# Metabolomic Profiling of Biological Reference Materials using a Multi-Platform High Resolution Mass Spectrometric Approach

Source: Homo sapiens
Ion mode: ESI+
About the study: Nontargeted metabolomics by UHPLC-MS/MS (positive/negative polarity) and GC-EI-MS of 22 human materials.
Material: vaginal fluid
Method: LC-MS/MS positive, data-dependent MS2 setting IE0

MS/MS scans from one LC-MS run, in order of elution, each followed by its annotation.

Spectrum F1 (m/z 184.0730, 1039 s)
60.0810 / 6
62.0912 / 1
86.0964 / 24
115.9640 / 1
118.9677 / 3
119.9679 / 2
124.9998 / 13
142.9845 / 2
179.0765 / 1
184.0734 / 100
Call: The ion is C5H15NO4P+. Class: Organonitrogen compounds. Confidence 1.00.
Assigned peaks: 60.0810 C3H10N+ | 86.0964 C5H12N+ | 124.9998 C2H6O4P+ | 184.0734 precursor

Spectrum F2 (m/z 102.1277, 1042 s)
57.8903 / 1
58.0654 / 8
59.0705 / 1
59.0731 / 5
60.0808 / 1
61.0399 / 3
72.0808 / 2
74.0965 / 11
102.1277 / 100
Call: The ion is C6H16N+. Class: Organonitrogen compounds. Confidence 1.00.
Assigned peaks: 58.0654 C3H8N+ | 60.0808 C3H10N+ | 72.0808 C4H10N+ | 74.0965 C4H12N+ | 102.1277 precursor

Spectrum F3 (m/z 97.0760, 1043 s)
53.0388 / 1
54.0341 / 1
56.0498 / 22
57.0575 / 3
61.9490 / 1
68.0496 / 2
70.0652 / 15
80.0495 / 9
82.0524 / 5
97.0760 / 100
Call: The ion is C5H9N2+. Confidence 1.00.
Assigned peaks: 53.0388 C4H5+ | 54.0341 C3H4N+ | 56.0498 C3H6N+ | 68.0496 C4H6N+ | 70.0652 C4H8N+ | 80.0495 C5H6N+ | 97.0760 precursor

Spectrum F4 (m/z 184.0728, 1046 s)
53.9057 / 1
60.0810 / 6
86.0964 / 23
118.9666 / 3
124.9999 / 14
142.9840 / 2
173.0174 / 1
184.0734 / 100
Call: Best structure, with high confidence: Phosphocholine, C[N+](C)(C)CCOP(=O)([O-])O (C5H15NO4P, [M]+). Confidence 0.94.
Possible structures for C5H14NO4P [M]+ (probability): 94% Phosphocholine, C[N+](C)(C)CCOP(=O)([O-])O | 6% not listed
Assigned peaks: 60.0810 C3H10N+ protonated trimethylamine | 86.0964 C5H12N+ | 124.9999 C2H6O4P+ | 184.0734 precursor

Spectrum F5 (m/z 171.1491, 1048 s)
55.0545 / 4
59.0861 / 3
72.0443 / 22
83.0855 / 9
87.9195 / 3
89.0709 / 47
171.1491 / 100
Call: Likely formula C9H18N2O ([M+H]+, ion C9H19N2O+). Confidence 0.90.
Possible structures for C9H18N2O [M+H]+ (probability): 28% 3-Cyclohexyl-1,1-dimethylurea, CN(C)C(=O)NC1CCCCC1 | 72% not listed
Assigned peaks: 55.0545 C4H7+ | 59.0861 C4H11+ | 72.0443 C3H6NO+ | 83.0855 C6H11+ | 89.0709 C3H9N2O+ | 171.1491 precursor

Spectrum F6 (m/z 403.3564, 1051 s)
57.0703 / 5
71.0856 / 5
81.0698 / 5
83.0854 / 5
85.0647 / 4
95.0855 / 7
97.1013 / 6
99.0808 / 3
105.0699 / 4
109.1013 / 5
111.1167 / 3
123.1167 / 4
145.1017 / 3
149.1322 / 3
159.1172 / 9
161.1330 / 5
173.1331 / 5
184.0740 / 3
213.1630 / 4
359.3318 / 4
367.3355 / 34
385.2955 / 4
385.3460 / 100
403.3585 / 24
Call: Likely formula C27H46O2 ([M+H]+, ion C27H47O2+). Class: Steroids and steroid derivatives. Confidence 0.81.
Possible structures for C27H46O2 [M+H]+ (probability): 12% CC(C)CCCC(C)C1CCC2C3CC4OC45CC(O)CCC5(C)C3CCC12C | 12% 4beta-hydroxy-cholesterol (LMST01010014), CC(C)CCCC(C)C1CCC2C3CC=C4C(O)C(O)CCC4(C)C3CCC12C | 7% 5Alpha-Cholestan-3Beta-Ol-6-One, CC(C)CCCC(C)C1CCC2C3CC(=O)C4CC(O)CCC4(C)C3CCC12C | 5% CC(C)CCCC(C)C1CC(O)C2C3=C(CCC12C)C1(C)CCC(O)CC1CC3 | 3% CC(C)CCCC(C)C1CCC2C3CC(=O)C4CCC(O)CC4(C)C3CCC12C | 61% not listed
Assigned peaks: 57.0703 C4H9+ | 71.0856 C5H11+ | 81.0698 C6H9+ | 83.0854 C6H11+ | 85.0647 C5H9O+ | 95.0855 C7H11+ | 97.1013 C7H13+ | 109.1013 C8H13+ | 123.1167 C9H15+ | 159.1172 C12H15+ | 161.1330 C12H17+ | 173.1331 C13H17+ | 367.3355 C27H43+ | 385.3460 C27H45O+ | 403.3585 precursor

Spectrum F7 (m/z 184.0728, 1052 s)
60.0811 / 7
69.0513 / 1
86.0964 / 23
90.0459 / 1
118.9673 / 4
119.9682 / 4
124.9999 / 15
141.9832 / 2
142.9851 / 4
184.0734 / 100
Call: The ion is C5H15NO4P+. Class: Organonitrogen compounds. Confidence 1.00.
Assigned peaks: 60.0811 C3H10N+ | 86.0964 C5H12N+ | 124.9999 C2H6O4P+ | 184.0734 precursor

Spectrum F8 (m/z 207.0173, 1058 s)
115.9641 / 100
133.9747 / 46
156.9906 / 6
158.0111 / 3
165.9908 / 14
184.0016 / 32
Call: Unknown.

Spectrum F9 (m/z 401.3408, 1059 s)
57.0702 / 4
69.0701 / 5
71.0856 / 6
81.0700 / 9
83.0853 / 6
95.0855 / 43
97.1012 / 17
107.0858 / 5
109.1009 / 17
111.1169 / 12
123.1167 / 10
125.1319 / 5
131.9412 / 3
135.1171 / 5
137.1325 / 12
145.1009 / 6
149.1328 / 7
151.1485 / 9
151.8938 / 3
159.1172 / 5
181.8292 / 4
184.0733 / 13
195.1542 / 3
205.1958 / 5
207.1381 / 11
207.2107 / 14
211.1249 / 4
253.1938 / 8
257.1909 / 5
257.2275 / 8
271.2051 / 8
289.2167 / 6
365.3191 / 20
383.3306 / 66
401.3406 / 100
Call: The ion is C27H45O2+. Confidence 1.00.
Assigned peaks: 57.0702 C4H9+ | 69.0701 C5H9+ | 71.0856 C5H11+ | 81.0700 C6H9+ | 83.0853 C6H11+ | 95.0855 C7H11+ | 97.1012 C7H13+ | 107.0858 C8H11+ | 109.1009 C8H13+ | 111.1169 C8H15+ | 123.1167 C9H15+ | 125.1319 C9H17+ | 135.1171 C10H15+ | 137.1325 C10H17+ | 145.1009 C11H13+ | 149.1328 C11H17+ | 151.1485 C11H19+ | 159.1172 C12H15+ | 205.1958 C15H25+ | 207.1381 C13H19O2+ | 207.2107 C15H27+ | 271.2051 C19H27O+ | 289.2167 C19H29O2+ | 365.3191 C27H41+ | 383.3306 C27H43O+ | 401.3406 precursor

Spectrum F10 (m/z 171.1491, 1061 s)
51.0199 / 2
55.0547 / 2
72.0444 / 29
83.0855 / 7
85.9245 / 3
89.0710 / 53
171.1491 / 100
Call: Likely formula C9H18N2O ([M+H]+, ion C9H19N2O+). Confidence 0.90.
Possible structures for C9H18N2O [M+H]+ (probability): 28% 3-Cyclohexyl-1,1-dimethylurea, CN(C)C(=O)NC1CCCCC1 | 72% not listed
Assigned peaks: 55.0547 C4H7+ | 72.0444 C3H6NO+ | 83.0855 C6H11+ | 89.0710 C3H9N2O+ | 171.1491 precursor

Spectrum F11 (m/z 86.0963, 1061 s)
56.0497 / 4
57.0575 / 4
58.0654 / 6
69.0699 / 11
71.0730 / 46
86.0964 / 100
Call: The ion is C5H12N+. May be an in-source fragment. Confidence 0.94.
Assigned peaks: 56.0497 C3H6N+ | 58.0654 C3H8N+ | 69.0699 C5H9+ | 86.0964 precursor

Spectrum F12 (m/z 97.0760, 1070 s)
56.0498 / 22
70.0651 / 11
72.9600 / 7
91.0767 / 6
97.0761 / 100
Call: The ion is C5H9N2+. Confidence 0.99.
Assigned peaks: 56.0498 C3H6N+ | 70.0651 C4H8N+ | 97.0761 precursor

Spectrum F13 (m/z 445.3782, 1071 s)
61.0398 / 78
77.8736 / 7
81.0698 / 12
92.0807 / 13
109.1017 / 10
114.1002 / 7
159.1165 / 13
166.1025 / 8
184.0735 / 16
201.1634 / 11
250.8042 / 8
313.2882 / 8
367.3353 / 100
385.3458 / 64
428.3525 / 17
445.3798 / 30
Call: Likely formula C28H48N2O2 ([M+H]+, ion C28H49N2O2+). Class: Steroids and steroid derivatives. Confidence 0.90.
Assigned peaks: 81.0698 C6H9+ | 109.1017 C8H13+ | 159.1165 C12H15+ | 201.1634 C15H21+ | 313.2882 C23H37+ | 367.3353 C27H43+ | 385.3458 C27H45O+ | 428.3525 C28H46NO2+ | 445.3798 precursor

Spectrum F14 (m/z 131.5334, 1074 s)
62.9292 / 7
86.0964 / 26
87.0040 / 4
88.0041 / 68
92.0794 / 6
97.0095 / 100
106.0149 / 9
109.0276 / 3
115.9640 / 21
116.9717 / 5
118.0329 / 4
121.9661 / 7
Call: No annotation.

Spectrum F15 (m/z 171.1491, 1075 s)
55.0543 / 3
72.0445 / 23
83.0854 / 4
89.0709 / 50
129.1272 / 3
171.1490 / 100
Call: Likely formula C9H18N2O ([M+H]+, ion C9H19N2O+). Confidence 0.90.
Possible structures for C9H18N2O [M+H]+ (probability): 28% 3-Cyclohexyl-1,1-dimethylurea, CN(C)C(=O)NC1CCCCC1 | 72% not listed
Assigned peaks: 55.0543 C4H7+ | 72.0445 C3H6NO+ | 83.0854 C6H11+ | 89.0709 C3H9N2O+ | 129.1272 C8H17O+ | 171.1490 precursor

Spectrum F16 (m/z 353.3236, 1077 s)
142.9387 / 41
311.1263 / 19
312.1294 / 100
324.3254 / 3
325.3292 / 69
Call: No confident match or formula.

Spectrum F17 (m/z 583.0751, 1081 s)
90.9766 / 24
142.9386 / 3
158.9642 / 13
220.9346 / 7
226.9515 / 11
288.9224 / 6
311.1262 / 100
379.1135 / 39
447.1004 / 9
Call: No annotation.

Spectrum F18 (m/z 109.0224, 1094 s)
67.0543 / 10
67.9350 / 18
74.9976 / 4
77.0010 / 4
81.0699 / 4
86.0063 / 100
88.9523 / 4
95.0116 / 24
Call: Unassigned.
